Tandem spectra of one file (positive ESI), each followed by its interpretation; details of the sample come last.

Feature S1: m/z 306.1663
strong (>30%): 132.0988 147.0743 [C5H11N2O3+] 175.0704 [C6H11N2O4+] 219.1339 [C9H19N2O4+ loss of C3H5NO2]
medium (5-30%): 86.0939 123.0339 123.0723 129.0556 [C6H9O3+] 148.0713 [C4H10N3O3+] 155.1189 157.0533 173.1264 [C8H17N2O2+] 176.0743 190.1556 200.9754 201.1218 [C9H17N2O3+] 223.0548 224.0633 225.0148 229.1188 [C10H17N2O4+ loss of C2H7NO2] 235.0012 248.0012 250.1316 270.1467 271.1301 [C12H19N2O5+ loss of H2O + NH3] 271.2476 288.1537 [C12H22N3O5+ loss of H2O] 304.1154
Annotation?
Ion C12H24N3O6+, likely [M+H]+ of C12H23N3O6; structure open. Estimated probability 0.94. RT = 57 s.
Structure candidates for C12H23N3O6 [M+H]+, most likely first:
Ser-Ser-Leu, CC(C)CC(NC(=O)C(CO)NC(=O)C(N)CO)C(=O)O, p=30%
Ser-Ser-Ile, CCC(C)C(NC(=O)C(CO)NC(=O)C(N)CO)C(=O)O, p=11%
not listed, p=59%

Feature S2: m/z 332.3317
strong (>30%): 332.3316 [C23H42N+ precursor]
medium (5-30%): 240.2689 [C16H34N+ loss of C7H8]
weak (<5%): 89.0533 91.0479 146.0568 149.0567 151.0938 192.0627 241.2738
Which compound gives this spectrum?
[M]+ of C23H42N: Benzyl-dimethyl-tetradecylammonium, CCCCCCCCCCCCCC[N+](C)(C)Cc1ccccc1, or an isomer much like it. Likely class: Benzene and substituted derivatives. Estimated probability 0.94. RT = 304 s.
Structure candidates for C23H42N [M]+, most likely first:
Benzyl-dimethyl-tetradecylammonium, CCCCCCCCCCCCCC[N+](C)(C)Cc1ccccc1, p=94%
not listed, p=6%

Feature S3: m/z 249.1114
strong (>30%): 249.1115 [C14H17O4+ precursor]
medium (5-30%): 159.0768 187.0755 [C12H11O2+ loss of C2H6O2] 189.0899 [C12H13O2+ loss of C2H4O2]
weak (<5%): 131.0845 [C10H11+] 144.0534 145.0613 157.0667 158.0662 161.0937 [C11H13O+ loss of C3H4O3] 171.0785 [C12H11O+ loss of C2H6O3] 173.0594 [C11H9O2+ loss of C3H8O2] 183.0284 188.0708 190.0959 193.0854 [C11H13O3+ loss of C3H4O] 198.0602 199.0739 [C13H11O2+ loss of CH6O2] 204.0780 205.0907 215.1267 216.0730 218.0891 219.1017 [C13H15O3+ loss of CH2O] 221.1166 [C13H17O3+ loss of CO] 231.0996 [C14H15O3+ loss of H2O] 233.1134 234.0913
Which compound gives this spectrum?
The ion is C14H17O4+. Estimated probability 0.98. RT = 152 s

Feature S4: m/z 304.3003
strong (>30%): 304.3000 [C21H38N+ precursor]
medium (5-30%): 212.2354 [C14H30N+ loss of C7H8]
weak (<5%): 91.0493 213.2408
Best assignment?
[M]+ of C21H38N: Benzododecinium, CCCCCCCCCCCC[N+](C)(C)Cc1ccccc1, or an isomer much like it. Likely class: Benzene and substituted derivatives. Estimated probability 0.94. RT = 273 s.
Structure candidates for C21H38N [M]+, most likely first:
Benzododecinium, CCCCCCCCCCCC[N+](C)(C)Cc1ccccc1, p=94%
not listed, p=6%

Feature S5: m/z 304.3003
strong (>30%): 304.3006 [C21H38N+ precursor]
medium (5-30%): 91.0497 212.2366 [C14H30N+ loss of C7H8]
weak (<5%): 213.2397
What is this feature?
[M]+ of C21H38N: Benzododecinium, CCCCCCCCCCCC[N+](C)(C)Cc1ccccc1, or an isomer much like it. Estimated probability 0.94. RT = 274 s.
Structure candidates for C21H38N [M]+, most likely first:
Benzododecinium, CCCCCCCCCCCC[N+](C)(C)Cc1ccccc1, p=94%
not listed, p=6%

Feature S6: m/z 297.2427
strong (>30%): 153.1257 [C10H17O+] 183.1353 [C11H19O2+] 251.2357 [C17H31O+ loss of CH2O2] 279.2315 [C18H31O2+ loss of H2O]
medium (5-30%): 81.0649 83.0791 95.0811 109.0975 121.0993 [C9H13+] 135.1166 [C10H15+] 141.1221 149.1260 154.1307 169.1577 [C11H21O+] 181.1588 [C12H21O+] 184.1405 233.2260 [C17H29+ loss of CH2O2 + H2O] 243.2093 [C18H27+ loss of 3 H2O] 252.2406 261.2224 [C18H29O+ loss of 2 H2O] 280.2359 297.2394 [C18H33O3+ precursor]
weak (<5%): 79.0463 97.0965 122.1005 173.1295 181.1224 [C11H17O2+] 219.2120 [C16H27+ loss of C2H6O3]
Identity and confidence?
The ion is C18H33O3+. Estimated probability 1.00. RT = 284 s

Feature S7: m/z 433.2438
strong (>30%): 227.1272 [C12H19O4+] 245.1378 [C12H21O5+] 415.2334 [C21H35O8+ loss of H2O]
medium (5-30%): 125.0917 171.0992 [C9H15O3+] 189.1123 [C9H17O4+] 228.1287 246.1397 397.2260 416.2338
weak (<5%): 97.0971 111.0760 135.0783 143.1065 239.1321 247.1436 377.1562 398.2237 417.2379 431.1812
Which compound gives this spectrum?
Ion formula probably C21H37O9+. RT = 207 s

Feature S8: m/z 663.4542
strong (>30%): 495.2643 [C30H40O4P+] 551.3293 [C34H48O4P+] 607.3907 [C38H56O4P+ loss of C4H8] 663.4543 [C42H64O4P+ precursor]
medium (5-30%): 108.0817 117.0874 137.1036 175.1285 233.1763 383.1444 439.2016 [C26H32O4P+] 496.2716 552.3297 608.3951 609.3970
weak (<5%): 99.0769 101.0918 115.0731 157.1190 166.1263 291.2137 327.0772 363.1709 384.1465 425.3182 440.2052 497.2747 553.3394 [C34H50O4P+]
Which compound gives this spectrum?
Level 2: Tris(2,4-di-tert-butylphenyl)phosphate | C42H63O4P | [M+H]+ | C(C)(C)(C)c1cc(C(C)(C)C)ccc1OP(=O)(Oc1ccc(C(C)(C)C)cc1C(C)(C)C)Oc1ccc(C(C)(C)C)cc1C(C)(C)C. Compound class: Organic acids and derivatives / Organic phosphoric acids and derivatives. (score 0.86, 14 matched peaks). RT = 381 s

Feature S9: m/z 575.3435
strong (>30%): 227.1265 [C12H19O4+] 245.1382 [C12H21O5+] 337.1049 387.2366 [C20H35O7+] 415.2329 [C21H35O8+] 539.3228 [C29H47O9+ loss of 2 H2O] 557.3361
medium (5-30%): 125.0921 155.1031 171.1016 [C9H15O3+] 189.1115 [C9H17O4+] 228.1317 233.0749 246.1415 261.1081 338.1111 365.1327 366.1294 369.2304 370.2334 388.2384 389.2361 397.2205 [C21H33O7+] 399.2311 416.2384 437.2526 540.3332 558.3376
Identity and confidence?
Ion C29H51O11+, likely [M+H]+ of C29H50O11; structure open. Likely class: Glycerolipids. Estimated probability 0.92. RT = 235 s

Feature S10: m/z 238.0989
strong (>30%): 238.0989 [C13H17ClNO+ precursor]
medium (5-30%): 125.0121 179.0605 [C11H12Cl+ loss of C2H5NO] 207.0564 [C12H12ClO+ loss of CH5N] 220.0885 [C13H15ClN+ loss of H2O]
weak (<5%): 126.0179 127.0099 129.0634 151.0291 152.0276 153.0275 154.0744 163.0276 163.0735 165.0125 165.0456 [C10H10Cl+ loss of C3H7NO] 180.0625 181.0574 182.0656 189.0451 [C12H10Cl+ loss of CH7NO] 190.0476 191.0413 192.0456 208.0598 209.0535 220.0215 221.0906 222.0839
Identity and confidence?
[M+H]+ of C13H16ClNO: Ketamine, CNC1(c2ccccc2Cl)CCCCC1=O. Likely class: Benzene and substituted derivatives. Estimated probability 0.94. RT = 147 s.
Structure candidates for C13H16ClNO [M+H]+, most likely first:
Ketamine, CNC1(c2ccccc2Cl)CCCCC1=O, p=94%
not listed, p=6%

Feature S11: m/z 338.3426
strong (>30%): 338.3416 [C22H44NO+ precursor]
medium (5-30%): 303.3044 [C22H39+ loss of H2O + NH3] 321.3145 [C22H41O+ loss of NH3]
weak (<5%): 81.0659 83.0799 95.0817 97.0967 109.0967 114.0873 121.0985 123.1130 128.1037 135.1147 [C10H15+] 137.1286 139.1091 142.1214 [C8H16NO+] 149.1318 [C11H17+] 153.1251 [C10H17O+] 156.1351 163.1451 170.1529 [C10H20NO+] 212.2011 [C13H26NO+] 226.2143 [C14H28NO+] 240.2337 [C15H30NO+ loss of C7H14] 254.2497 268.2617 [C17H34NO+ loss of C5H10] 304.3083 322.3213
Which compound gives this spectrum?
Ion C22H44NO+, likely [M+H]+ of C22H43NO; structure open. Estimated probability 0.96. RT = 356 s

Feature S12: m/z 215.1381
strong (>30%): 154.1204 [C9H16NO+ loss of CH3NO2] 172.1306 [C9H18NO2+ loss of HNCO]
medium (5-30%): 109.0980 137.0914 [C4H13N2O3+ loss of C6H6] 155.1220 173.1356 197.1262 [C10H17N2O2+ loss of H2O] 215.1387 [C10H19N2O3+ precursor]
weak (<5%): 95.0839 138.0970 180.1046 198.1268
Identity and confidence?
The ion is C10H19N2O3+. Estimated probability 1.00. RT = 149 s

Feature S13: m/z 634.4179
strong (>30%): 365.1361 [C20H18FN4O2+]
medium (5-30%): 154.0834 366.1366 427.1179 437.3436 454.3545 455.3570 617.3986 [C36H50FN6O2+ loss of NH3] 632.8721
weak (<5%): 115.9355 153.0899 163.0702 172.0958 278.1404 354.1736 377.2318 378.9743 383.1470 436.3412 437.2823 464.2614 472.3604 490.2107 553.3867 573.1733 616.4075 [C36H51FN7O+ loss of H2O] 631.4130 632.3959
Annotation?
Formula C36H52FN7O2 ([M+H]+), rings plus double bonds: 14. No structure assigned. RT = 269 s

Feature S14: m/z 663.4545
strong (>30%): 495.2652 [C30H40O4P+] 551.3298 [C34H48O4P+] 607.3928 [C38H56O4P+ loss of C4H8] 663.4532 [C42H64O4P+ precursor]
medium (5-30%): 117.0873 175.1310 383.1407 [C22H24O4P+] 439.2044 [C26H32O4P+] 496.2690 552.3295 608.3941
weak (<5%): 101.0915 108.0819 115.0702 137.1038 166.1279 215.1615 233.1743 307.1183 327.0743 [C18H16O4P+] 440.2067 553.3262 609.4012 [C38H58O4P+ loss of C4H6]
Which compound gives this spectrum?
Neutral formula C42H63O4P ([M+H]+); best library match Tris(2,4-di-tert-butylphenyl)phosphate, SMILES CC(C)(C)c1ccc(OP(=O)(Oc2ccc(C(C)(C)C)cc2C(C)(C)C)Oc2ccc(C(C)(C)C)cc2C(C)(C)C)c(C(C)(C)C)c1. Class: Organic phosphoric acids and derivatives. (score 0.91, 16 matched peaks). RT = 382 s

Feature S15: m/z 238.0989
strong (>30%): 238.0982 [C13H17ClNO+ precursor]
medium (5-30%): 125.0113 179.0607 [C11H12Cl+ loss of C2H5NO] 207.0557 [C12H12ClO+ loss of CH5N] 209.0534 220.0866 [C13H15ClN+ loss of H2O]
weak (<5%): 85.0593 89.0548 101.0559 111.0398 126.0213 152.0223 152.0656 163.0689 164.0401 165.0293 165.0458 [C10H10Cl+ loss of C3H7NO] 166.0320 167.0165 172.0737 177.0404 181.0589 189.0452 [C12H10Cl+ loss of CH7NO] 191.0508 192.9590 208.0562 221.0864 222.0847
Which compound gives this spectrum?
[M+H]+ of C13H16ClNO: Ketamine, CNC1(c2ccccc2Cl)CCCCC1=O. Likely class: Benzene and substituted derivatives. Estimated probability 0.91. RT = 149 s.
Structure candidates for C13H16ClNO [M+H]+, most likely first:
Ketamine, CNC1(c2ccccc2Cl)CCCCC1=O, p=91%
not listed, p=9%

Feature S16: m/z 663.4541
strong (>30%): 495.2668 [C30H40O4P+] 551.3287 [C34H48O4P+] 607.3914 [C38H56O4P+ loss of C4H8] 663.4554 [C42H64O4P+ precursor]
medium (5-30%): 99.0773 101.0931 108.0828 115.0724 117.0882 166.1251 175.1319 233.1742 439.1959 440.2041 496.2721 552.3323 608.3947 609.3979
weak (<5%): 87.0392 118.0901 137.1030 157.1187 159.1335 204.1447 327.0830 351.2168 497.2730 553.3400 [C34H50O4P+]
Identity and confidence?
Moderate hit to Tris(2,4-di-tert-butylphenyl)phosphate, CC(C)(C)c1ccc(OP(=O)(Oc2ccc(C(C)(C)C)cc2C(C)(C)C)Oc2ccc(C(C)(C)C)cc2C(C)(C)C)c(C(C)(C)C)c1; C42H63O4P as [M+H]+. The formula is firmer than the structure. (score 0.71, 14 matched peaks). RT = 380 s

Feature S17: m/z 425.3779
strong (>30%): 149.1286 205.1948 [C15H25+] 271.2433 [C20H31+] 407.3682 [C30H47+ loss of H2O] 425.3759 [C30H49O+ precursor]
medium (5-30%): 109.0930 121.0949 135.1114 147.1152 [C11H15+] 175.1429 176.1531 177.1607 179.1781 [C13H23+] 187.1470 [C14H19+] 189.1641 [C14H21+] 203.1841 207.1670 217.1940 [C16H25+] 231.2108 [C17H27+] 245.2253 [C18H29+] 259.2404 [C19H31+] 269.2165 285.2543 [C21H33+] 329.2768 341.2827 [C24H37O+ loss of C6H12] 408.3689 409.3453 [C29H45O+ loss of CH4] 423.2540
What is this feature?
The ion is C30H49O+. Estimated probability 0.99. RT = 354 s

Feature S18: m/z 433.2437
strong (>30%): 227.1286 [C12H19O4+] 245.1377 [C12H21O5+] 415.2318 [C21H35O8+ loss of H2O]
medium (5-30%): 171.0993 [C9H15O3+] 189.1106 [C9H17O4+] 228.1254 246.1433 397.2241 [C21H33O7+ loss of 2 H2O] 398.2229 416.2560 417.2581 431.2353
weak (<5%): 97.0999 125.0914 140.0305 187.0975 229.1348 235.0931 240.0487 243.0893 247.1433 249.1482 273.1893 301.0409 333.1582 377.1429 399.0871 428.4070
Annotation?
Ion formula probably C21H37O9+. RT = 207 s

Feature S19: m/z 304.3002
strong (>30%): 304.2998 [C21H38N+ precursor]
medium (5-30%): 212.2368 [C14H30N+ loss of C7H8]
weak (<5%): 91.0493 213.2385
Identity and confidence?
[M]+ of C21H38N: Benzododecinium, CCCCCCCCCCCC[N+](C)(C)Cc1ccccc1, or an isomer much like it. Likely class: Benzene and substituted derivatives. Estimated probability 0.94. RT = 272 s.
Structure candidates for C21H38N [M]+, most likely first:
Benzododecinium, CCCCCCCCCCCC[N+](C)(C)Cc1ccccc1, p=94%
not listed, p=6%

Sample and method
Organism: Homo sapiens
Mass spectrometer: maXis
Sample metadata: clinical group: healthy; material: skin
Data set: DrugMetabolism
